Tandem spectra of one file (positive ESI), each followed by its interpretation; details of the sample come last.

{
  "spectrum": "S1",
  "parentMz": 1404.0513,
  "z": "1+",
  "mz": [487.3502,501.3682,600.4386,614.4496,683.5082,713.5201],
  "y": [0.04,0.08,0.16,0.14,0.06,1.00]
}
Not annotated. Elutes at 353 s.

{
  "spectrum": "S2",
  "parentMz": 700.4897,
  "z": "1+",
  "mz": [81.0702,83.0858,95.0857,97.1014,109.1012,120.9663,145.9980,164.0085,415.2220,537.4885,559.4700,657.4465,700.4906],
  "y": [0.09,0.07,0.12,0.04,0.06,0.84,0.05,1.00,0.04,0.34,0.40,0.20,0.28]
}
Likely formula C36H72NO8P ([M+Na]+, ion C36H72NNaO8P+). Likely class: Glycerophospholipids. Confidence 0.99. Elutes at 320 s.
Peak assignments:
  81.0702 C6H9+
  83.0858 C6H11+
  95.0857 C7H11+
  97.1014 C7H13+
  109.1012 C8H13+
  145.9980 C2H6NNaO3P+
  164.0085 C2H8NNaO4P+
  559.4700 C34H64NaO4+
  657.4465 C34H67NaO8P+ (C2H5N lost)
  700.4906 precursor

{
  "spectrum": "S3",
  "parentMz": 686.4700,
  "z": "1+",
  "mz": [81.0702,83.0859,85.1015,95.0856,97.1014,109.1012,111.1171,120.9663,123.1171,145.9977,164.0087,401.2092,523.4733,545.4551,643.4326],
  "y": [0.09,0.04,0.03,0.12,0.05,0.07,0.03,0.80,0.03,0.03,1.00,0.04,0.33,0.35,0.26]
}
Likely formula C35H70NO8P ([M+Na]+, ion C35H70NNaO8P+). Confidence 0.96. Elutes at 332 s.
Peak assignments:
  81.0702 C6H9+
  83.0859 C6H11+
  95.0856 C7H11+
  97.1014 C7H13+
  109.1012 C8H13+
  164.0087 C2H8NNaO4P+
  545.4551 C33H62NaO4+
  643.4326 C33H65NaO8P+ (C2H5N lost)

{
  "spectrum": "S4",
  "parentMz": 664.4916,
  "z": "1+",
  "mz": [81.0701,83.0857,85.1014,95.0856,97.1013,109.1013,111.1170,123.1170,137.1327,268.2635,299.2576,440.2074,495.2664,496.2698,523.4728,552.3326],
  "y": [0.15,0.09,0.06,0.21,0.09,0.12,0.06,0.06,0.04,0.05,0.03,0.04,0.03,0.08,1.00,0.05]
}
Fragments are those of a phosphatidylethanolamine. Mass fits PE 30:0, C35H70NO8P, as [M+H]+. Elutes at 333 s.
Peak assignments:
  81.0701 C6H9+
  83.0857 C6H11+
  85.1014 C6H13+
  95.0856 C7H11+
  97.1013 C7H13+
  109.1013 C8H13+
  111.1170 C8H15+
  123.1170 C9H15+
  137.1327 C10H17+
  268.2635 C17H34NO+
  523.4728 C33H63O4+

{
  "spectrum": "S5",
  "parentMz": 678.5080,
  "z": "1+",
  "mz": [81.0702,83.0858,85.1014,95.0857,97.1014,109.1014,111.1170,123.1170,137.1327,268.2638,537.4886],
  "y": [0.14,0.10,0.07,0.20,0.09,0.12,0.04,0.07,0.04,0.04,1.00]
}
Fragments are those of a phosphatidylethanolamine. Mass fits PE 31:0, C36H72NO8P, as [M+H]+. Elutes at 329 s.
Peak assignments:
  81.0702 C6H9+
  83.0858 C6H11+
  85.1014 C6H13+
  95.0857 C7H11+
  97.1014 C7H13+
  109.1014 C8H13+
  111.1170 C8H15+
  123.1170 C9H15+
  268.2638 C17H34NO+
  537.4886 C34H65O4+

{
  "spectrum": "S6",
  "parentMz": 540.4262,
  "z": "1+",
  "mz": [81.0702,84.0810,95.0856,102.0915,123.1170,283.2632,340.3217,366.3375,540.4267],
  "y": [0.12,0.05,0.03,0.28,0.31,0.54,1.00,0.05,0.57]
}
Composition C31H58NO6+; not identified further. Confidence 0.99. Elutes at 326 s.
Peak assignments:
  81.0702 C6H9+
  84.0810 C5H10N+
  102.0915 C5H12NO+
  123.1170 C9H15+
  283.2632 C18H35O2+
  340.3217 C21H42NO2+
  366.3375 C23H44NO2+
  540.4267 precursor

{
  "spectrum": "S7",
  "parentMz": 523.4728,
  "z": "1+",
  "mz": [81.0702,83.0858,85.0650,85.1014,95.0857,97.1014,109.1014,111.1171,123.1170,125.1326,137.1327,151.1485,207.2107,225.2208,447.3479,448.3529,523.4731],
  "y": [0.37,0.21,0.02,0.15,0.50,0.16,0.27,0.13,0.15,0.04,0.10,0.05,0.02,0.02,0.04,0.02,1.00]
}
Tentative composition C33H63O4+. Confidence 0.66. Elutes at 329 s.
Peak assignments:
  81.0702 C6H9+
  83.0858 C6H11+
  85.1014 C6H13+
  95.0857 C7H11+
  97.1014 C7H13+
  109.1014 C8H13+
  111.1171 C8H15+
  123.1170 C9H15+
  125.1326 C9H17+
  137.1327 C10H17+
  151.1485 C11H19+
  207.2107 C15H27+
  523.4731 precursor

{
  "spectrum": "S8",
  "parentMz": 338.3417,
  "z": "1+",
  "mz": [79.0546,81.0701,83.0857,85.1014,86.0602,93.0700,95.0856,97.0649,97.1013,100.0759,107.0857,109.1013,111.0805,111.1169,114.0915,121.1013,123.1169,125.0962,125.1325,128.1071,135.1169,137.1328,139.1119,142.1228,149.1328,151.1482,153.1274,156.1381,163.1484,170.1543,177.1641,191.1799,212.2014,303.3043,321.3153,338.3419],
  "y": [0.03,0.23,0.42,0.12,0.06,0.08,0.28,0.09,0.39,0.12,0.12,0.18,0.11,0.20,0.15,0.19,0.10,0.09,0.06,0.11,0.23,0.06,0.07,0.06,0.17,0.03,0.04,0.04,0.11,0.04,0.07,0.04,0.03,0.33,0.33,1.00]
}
Likely formula C22H43NO ([M+H]+, ion C22H44NO+). Confidence 0.97. Elutes at 370 s.
Peak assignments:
  79.0546 C6H7+
  81.0701 C6H9+
  83.0857 C6H11+
  85.1014 C6H13+
  86.0602 C4H8NO+
  93.0700 C7H9+
  95.0856 C7H11+
  97.0649 C6H9O+
  97.1013 C7H13+
  100.0759 C5H10NO+
  107.0857 C8H11+
  109.1013 C8H13+
  111.0805 C7H11O+
  111.1169 C8H15+
  114.0915 C6H12NO+
  121.1013 C9H13+
  123.1169 C9H15+
  125.0962 C8H13O+
  125.1325 C9H17+
  128.1071 C7H14NO+
  135.1169 C10H15+
  137.1328 C10H17+
  139.1119 C9H15O+
  142.1228 C8H16NO+
  149.1328 C11H17+
  151.1482 C11H19+
  153.1274 C10H17O+
  156.1381 C9H18NO+
  163.1484 C12H19+
  170.1543 C10H20NO+
  177.1641 C13H21+
  212.2014 C13H26NO+
  303.3043 C22H39+ (H2O + NH3 lost)
  321.3153 C22H41O+ (NH3 lost)
  338.3419 precursor

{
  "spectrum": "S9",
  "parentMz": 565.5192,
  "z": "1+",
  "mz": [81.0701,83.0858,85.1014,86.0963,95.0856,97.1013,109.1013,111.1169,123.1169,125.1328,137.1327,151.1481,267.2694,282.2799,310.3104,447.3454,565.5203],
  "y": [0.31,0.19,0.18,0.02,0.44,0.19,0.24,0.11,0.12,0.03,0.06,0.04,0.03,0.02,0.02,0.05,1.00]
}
Tentative composition C36H69O4+. Elutes at 335 s.
Peak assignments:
  81.0701 C6H9+
  83.0858 C6H11+
  85.1014 C6H13+
  95.0856 C7H11+
  97.1013 C7H13+
  109.1013 C8H13+
  111.1169 C8H15+
  123.1169 C9H15+
  125.1328 C9H17+
  137.1327 C10H17+
  151.1481 C11H19+
  267.2694 C18H35O+
  565.5203 precursor

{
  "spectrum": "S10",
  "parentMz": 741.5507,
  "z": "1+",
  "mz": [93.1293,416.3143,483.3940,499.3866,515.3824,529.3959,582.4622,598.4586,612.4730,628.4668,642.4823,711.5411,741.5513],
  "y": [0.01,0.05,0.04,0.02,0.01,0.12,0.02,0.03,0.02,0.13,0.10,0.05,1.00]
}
Unknown. Elutes at 370 s.

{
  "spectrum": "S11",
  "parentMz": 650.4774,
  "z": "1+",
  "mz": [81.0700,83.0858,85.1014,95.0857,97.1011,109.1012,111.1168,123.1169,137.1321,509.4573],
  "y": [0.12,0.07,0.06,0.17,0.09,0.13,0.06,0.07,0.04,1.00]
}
Fragments are those of a phosphatidylethanolamine. Mass fits PE 29:0, C34H68NO8P, as [M+H]+. Sum composition; the individual chains are not resolved. Elutes at 322 s.
Peak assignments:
  81.0700 C6H9+
  83.0858 C6H11+
  85.1014 C6H13+
  95.0857 C7H11+
  97.1011 C7H13+
  109.1012 C8H13+
  111.1168 C8H15+
  123.1169 C9H15+
  137.1321 C10H17+
  509.4573 C32H61O4+

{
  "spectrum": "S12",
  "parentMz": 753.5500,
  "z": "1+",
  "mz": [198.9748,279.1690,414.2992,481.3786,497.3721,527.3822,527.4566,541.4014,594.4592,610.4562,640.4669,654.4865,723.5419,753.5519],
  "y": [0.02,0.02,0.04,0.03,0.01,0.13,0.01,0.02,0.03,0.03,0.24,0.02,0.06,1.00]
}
No confident match or formula. Elutes at 362 s.

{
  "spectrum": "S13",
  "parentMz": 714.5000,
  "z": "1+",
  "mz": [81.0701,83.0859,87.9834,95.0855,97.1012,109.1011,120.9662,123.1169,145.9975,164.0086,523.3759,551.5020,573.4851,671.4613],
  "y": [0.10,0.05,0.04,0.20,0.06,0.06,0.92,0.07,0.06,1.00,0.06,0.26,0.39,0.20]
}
Likely formula C37H74NO8P ([M+Na]+, ion C37H74NNaO8P+). Confidence 0.97. Elutes at 372 s.
Peak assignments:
  81.0701 C6H9+
  83.0859 C6H11+
  95.0855 C7H11+
  97.1012 C7H13+
  109.1011 C8H13+
  123.1169 C9H15+
  145.9975 C2H6NNaO3P+
  164.0086 C2H8NNaO4P+
  523.3759 C27H56O7P+
  573.4851 C35H66NaO4+
  671.4613 C35H69NaO8P+ (C2H5N lost)

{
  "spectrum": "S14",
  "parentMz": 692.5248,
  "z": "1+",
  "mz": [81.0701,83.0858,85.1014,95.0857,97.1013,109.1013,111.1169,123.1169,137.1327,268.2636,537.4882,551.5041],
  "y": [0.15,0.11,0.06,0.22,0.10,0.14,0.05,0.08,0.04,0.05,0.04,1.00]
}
Level 3: PE 32:0 | C37H74NO8P | [M+H]+. Elutes at 324 s.
Peak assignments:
  81.0701 C6H9+
  83.0858 C6H11+
  85.1014 C6H13+
  95.0857 C7H11+
  97.1013 C7H13+
  109.1013 C8H13+
  111.1169 C8H15+
  123.1169 C9H15+
  268.2636 C17H34NO+
  537.4882 C34H65O4+
  551.5041 C35H67O4+

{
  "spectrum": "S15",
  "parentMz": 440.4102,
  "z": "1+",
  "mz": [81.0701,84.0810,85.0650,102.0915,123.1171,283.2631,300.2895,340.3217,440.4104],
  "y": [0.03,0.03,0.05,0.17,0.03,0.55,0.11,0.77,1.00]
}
Likely formula C27H53NO3 ([M+H]+, ion C27H54NO3+). Confidence 0.98. Elutes at 325 s.
Peak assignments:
  84.0810 C5H10N+
  85.0650 C5H9O+
  102.0915 C5H12NO+
  283.2631 C18H35O2+
  300.2895 C18H38NO2+
  340.3217 C21H42NO2+
  440.4104 precursor
Chance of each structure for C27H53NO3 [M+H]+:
  CCCCCCCCCCCCCCCC(=O)OCCN1C(C)(C)CC(O)CC1(C)C (in silico) 0.20
  none of these 0.80

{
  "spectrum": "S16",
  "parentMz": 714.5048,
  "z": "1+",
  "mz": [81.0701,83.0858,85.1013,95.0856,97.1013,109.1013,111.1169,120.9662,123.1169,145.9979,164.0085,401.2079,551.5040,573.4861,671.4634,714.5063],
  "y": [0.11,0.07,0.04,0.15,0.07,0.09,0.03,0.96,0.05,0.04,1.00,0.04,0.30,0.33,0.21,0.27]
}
Likely formula C37H74NO8P ([M+Na]+, ion C37H74NNaO8P+). Confidence 0.97. Elutes at 336 s.
Peak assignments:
  81.0701 C6H9+
  83.0858 C6H11+
  85.1013 C6H13+
  95.0856 C7H11+
  97.1013 C7H13+
  109.1013 C8H13+
  123.1169 C9H15+
  145.9979 C2H6NNaO3P+
  164.0085 C2H8NNaO4P+
  401.2079 C18H35NaO6P+
  573.4861 C35H66NaO4+
  671.4634 C35H69NaO8P+ (C2H5N lost)
  714.5063 precursor

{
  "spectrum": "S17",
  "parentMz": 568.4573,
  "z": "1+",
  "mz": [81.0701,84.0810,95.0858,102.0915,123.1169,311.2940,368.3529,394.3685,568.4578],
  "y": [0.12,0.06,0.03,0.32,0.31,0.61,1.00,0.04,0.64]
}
Composition C33H62NO6+; not identified further. Confidence 0.99. Elutes at 342 s.
Peak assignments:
  81.0701 C6H9+
  84.0810 C5H10N+
  102.0915 C5H12NO+
  123.1169 C9H15+
  311.2940 C20H39O2+
  368.3529 C23H46NO2+
  394.3685 C25H48NO2+
  568.4578 precursor

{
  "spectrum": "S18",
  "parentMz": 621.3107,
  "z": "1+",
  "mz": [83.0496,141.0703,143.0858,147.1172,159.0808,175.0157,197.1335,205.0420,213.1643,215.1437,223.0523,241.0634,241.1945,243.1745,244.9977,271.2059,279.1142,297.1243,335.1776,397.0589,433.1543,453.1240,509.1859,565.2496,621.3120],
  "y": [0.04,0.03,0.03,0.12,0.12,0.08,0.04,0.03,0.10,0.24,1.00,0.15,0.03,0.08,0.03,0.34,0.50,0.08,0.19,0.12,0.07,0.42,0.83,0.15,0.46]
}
Likely formula C33H50O7P2 ([M+H]+, ion C33H51O7P2+). Likely class: Benzene and substituted derivatives. Confidence 0.95. Elutes at 353 s.
Peak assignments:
  147.1172 C11H15+
  159.0808 C11H11O+
  175.0157 C6H8O4P+
  213.1643 C16H21+
  215.1437 C15H19O+
  223.0523 C11H12O3P+
  241.0634 C11H14O4P+
  243.1745 C17H23O+
  271.2059 C19H27O+
  279.1142 C15H20O3P+
  297.1243 C15H22O4P+
  335.1776 C19H28O3P+
  397.0589 C17H19O7P2+
  433.1543 C19H31O7P2+
  453.1240 C21H27O7P2+
  509.1859 C25H35O7P2+
  565.2496 C29H43O7P2+ (C4H8 lost)
  621.3120 precursor
Chance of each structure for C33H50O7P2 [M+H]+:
  CC(C)(C)c1ccc(OP2OCC3(CO2)COP(=O)(Oc2ccc(C(C)(C)C)cc2C(C)(C)C)OC3)c(C(C)(C)C)c1 0.30
  CC(C)(C)c1ccc(OP2(=O)OCC3(CO2)COP(=O)(c2ccc(C(C)(C)C)cc2C(C)(C)C)OC3)c(C(C)(C)C)c1 (in silico) 0.04
  none of these 0.66

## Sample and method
Organism or sample type: Bacillus subtilis
Acquired on: Q Exactive
Preparation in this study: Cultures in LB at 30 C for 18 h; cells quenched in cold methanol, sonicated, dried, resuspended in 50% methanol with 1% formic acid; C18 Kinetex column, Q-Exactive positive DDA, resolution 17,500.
Sample metadata: medium: LB
Data set: Bacilus subtilis fungus interaction II
